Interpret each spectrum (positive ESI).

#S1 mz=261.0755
dominant [> 25 %]: 217.085 [C13H13O3+ (loss of CO2)]	233.080 [C13H13O4+ (loss of CO)]	243.065 [C14H11O4+ (loss of H2O)]	261.075 [C14H13O5+ precursor]
intermediate [5–25 %]: 187.075 [C12H11O2+ (loss of C2H2O3)]	189.091 [C12H13O2+ (loss of C2O3)]	199.075 [C13H11O2+ (loss of CH2O3)]	215.070 [C13H11O3+ (loss of CH2O2)]	218.089	219.065 [C12H11O4+ (loss of C2H2O)]
minor [≤ 5 %]: 177.091	205.085 [C12H13O3+ (loss of C2O2)]
Result: Likely formula C14H12O5 ([M+H]+, ion C14H13O5+). Confidence 0.90. Observed at 3.5 min.
Possible structures (probability): 1-deoxyrubralactone, COc1cc(O)c2c(=O)oc3c(c2c1)C(C)CC3=O as [M+H]+ (0.19) | Alternarienonic acid, COc1cc(O)c(C(=O)O)c(C2=C(C)CC(O)C2=O)c1 as [M+H-H2O]+ (0.07) | not listed (0.74)

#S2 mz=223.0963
dominant [> 25 %]: 99.044 [C5H7O2+]	125.060 [C7H9O2+ (loss of C5H6O2)]	135.080 [C9H11O+ (loss of C3H4O3)]	149.060 [C9H9O2+ (loss of C3H6O2)]	149.096 [C10H13O+ (loss of C2H2O3)]	159.969	164.107	177.091 [C11H13O2+ (loss of CH2O2)]	178.085	181.086 [C10H13O3+ (loss of C2H2O)]	182.117	183.101	205.085 [C12H13O3+ (loss of H2O)]	223.095 [C12H15O4+ precursor]
intermediate [5–25 %]: 93.070 [C7H9+]	115.075 [C6H11O2+]	117.070 [C9H9+]	131.085 [C10H11+ (loss of C2H4O4)]	141.958	177.126	181.134	195.101 [C11H15O3+ (loss of CO)]
Result: Likely formula C12H14O4 ([M+H]+, ion C12H15O4+). Confidence 0.85. Observed at 3.5 min.

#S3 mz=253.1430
dominant [> 25 %]: 163.075 [C10H11O2+ (loss of C4H10O2)]	189.127 [C13H17O+ (loss of CH2O2 + H2O)]	207.138 [C13H19O2+ (loss of CH2O2)]	217.122 [C14H17O2+ (loss of 2 H2O)]	235.132 [C14H19O3+ (loss of H2O)]
intermediate [5–25 %]: 57.034 [C3H5O+]	105.070 [C8H9+]	107.085 [C8H11+]	109.065 [C7H9O+]	117.070 [C9H9+]	119.085 [C9H11+]	121.065 [C8H9O+]	133.101 [C10H13+]	135.080 [C9H11O+]	147.117 [C11H15+]	161.096 [C11H13O+ (loss of C3H8O3)]	171.116 [C13H15+ (loss of CH6O4)]	175.110	199.111 [C14H15O+ (loss of 3 H2O)]	212.128	236.135	253.139
Result: Likely formula C14H20O4 ([M+H]+, ion C14H21O4+). Confidence 0.97. Observed at 3.5 min.

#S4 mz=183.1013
dominant [> 25 %]: 183.101 [C10H15O3+ precursor]
intermediate [5–25 %]: 55.054 [C4H7+]	111.044 [C6H7O2+ (loss of C4H8O)]	123.044 [C7H7O2+ (loss of C3H8O)]	165.091 [C10H13O2+ (loss of H2O)]
minor [≤ 5 %]: 73.065 [C4H9O+]	83.049 [C5H7O+]	93.033 [C6H5O+ (loss of C4H10O2)]	93.070 [C7H9+ (loss of C3H6O3)]	95.049 [C6H7O+ (loss of C4H8O2)]	95.085 [C7H11+ (loss of C3H4O3)]	98.984	109.101 [C8H13+ (loss of C2H2O3)]	113.963	119.085 [C9H11+ (loss of CH2O2 + H2O)]	123.080 [C8H11O+ (loss of C2H4O2)]	125.059 [C7H9O2+ (loss of C3H6O)]	127.015	131.974	137.096 [C9H13O+ (loss of CH2O2)]	139.075 [C8H11O2+ (loss of C2H4O)]	147.080 [C10H11O+ (loss of 2 H2O)]
Result: Likely formula C10H14O3 ([M+H]+, ion C10H15O3+). Confidence 0.95. Observed at 3.4 min.

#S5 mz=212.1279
dominant [> 25 %]: 70.065 [C4H8N+]	212.128 [C11H18NO3+ precursor]
intermediate [5–25 %]: 57.070 [C4H9+]	184.133 [C10H18NO2+ (loss of CO)]
minor [≤ 5 %]: 85.065 [C5H9O+]	97.065 [C6H9O+]	100.112 [C6H14N+]	128.034 [C5H6NO3+ (loss of C6H12)]	140.034	170.081 [C8H12NO3+ (loss of C3H6)]
Result: Composition C11H18NO3+; not identified further. Confidence 0.99. Observed at 3.5 min.

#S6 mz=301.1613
dominant [> 25 %]: 163.072 [C6H7N6+]
intermediate [5–25 %]: 165.088 [C6H9N6+]	177.088	195.099 [C7H11N6O+]	225.109 [C8H13N6O2+ (loss of C3H8O2)]	239.125 [C9H15N6O2+ (loss of C2H6O2)]	255.112
minor [≤ 5 %]: 164.077	207.098 [C8H11N6O+ (loss of C3H10O3)]	257.078	301.162 [C11H21N6O4+ precursor]
Result: Likely formula C11H20N6O4 ([M+H]+, ion C11H21N6O4+). Confidence 0.93. Observed at 3.5 min.
Possible structures (probability): COCNc1nc(N(CO)COC)nc(N(CO)COC)n1 as [M+H-H2O]+ (0.18) | COCNc1nc(NC(C)=O)nc(N(COC)COC)n1 as [M+H]+ (0.07) | COCN(CO)c1nc(NCO)nc(N(COC)COC)n1 as [M+H-H2O]+ (0.06) | COCNc1nc(N(C)COC)nc(N(C=O)COC)n1 as [M+H]+ (0.04) | not listed (0.65)

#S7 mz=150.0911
dominant [> 25 %]: 150.091 [C9H12NO+ precursor]
intermediate [5–25 %]: 93.070 [C7H9+ (loss of C2H3NO)]	105.070 [C8H9+ (loss of CH3NO)]	106.065 [C7H8N+ (loss of C2H4O)]	122.096 [C8H12N+ (loss of CO)]
minor [≤ 5 %]: 55.018 [C3H3O+ (loss of C6H9N)]	67.054 [C5H7+ (loss of C4H5NO)]	79.054 [C6H7+ (loss of C3H5NO)]	80.049 [C5H6N+ (loss of C4H6O)]	81.070 [C6H9+ (loss of C3H3NO)]	83.049 [C5H7O+ (loss of C4H5N)]	91.054 [C7H7+ (loss of C2H5NO)]	95.049 [C6H7O+ (loss of C3H5N)]	95.085 [C7H11+ (loss of C2HNO)]	107.085 [C8H11+ (loss of HNCO)]	109.065 [C7H9O+ (loss of C2H3N)]	121.065 [C8H9O+ (loss of CH3N)]	121.101	123.044	123.080 [C8H11O+ (loss of HCN)]	132.080 [C9H10N+ (loss of H2O)]	133.064 [C9H9O+ (loss of NH3)]
Result: Composition C9H12NO+; not identified further. Confidence 0.99. Observed at 3.4 min.

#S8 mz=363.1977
dominant [> 25 %]: 163.072 [C6H7N6+]	177.088 [C7H9N6+]	207.098	269.135 [C10H17N6O3+ (loss of C3H10O3)]
intermediate [5–25 %]: 123.117 [C9H15+]	202.123	208.102	225.109	239.125	248.128	255.119	283.151 [C11H19N6O3+ (loss of C2H8O3)]
minor [≤ 5 %]: 81.070	132.081 [C9H10N+]	143.094	178.087	202.107	287.145 [C10H19N6O4+ (loss of C3H8O2)]	301.161
Result: Likely formula C13H26N6O6 ([M+H]+, ion C13H27N6O6+). Likely class: Organonitrogen compounds. Confidence 0.92. Observed at 3.4 min.
Possible structures for C13H26N6O6 [M+H]+ (probability): COCN(CO)c1nc(N(CO)COC)nc(N(COC)COC)n1 (0.46) | COCN(COC)c1nc(N(CO)CO)nc(N(COC)COC)n1 (0.23) | not listed (0.31)

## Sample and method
Organism or sample type: Alternaria
Acquired on: Q Exactive
Preparation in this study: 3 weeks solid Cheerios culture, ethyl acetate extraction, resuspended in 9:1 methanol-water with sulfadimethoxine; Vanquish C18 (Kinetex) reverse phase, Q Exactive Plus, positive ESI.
Time: 3 weeks
Method: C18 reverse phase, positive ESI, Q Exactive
Extract: ethyl acetate
Material: fungal culture extract
Study: Chemical and Genetic Fungal Diversity
Keywords: LCMS, ALTERNARIA
Accession: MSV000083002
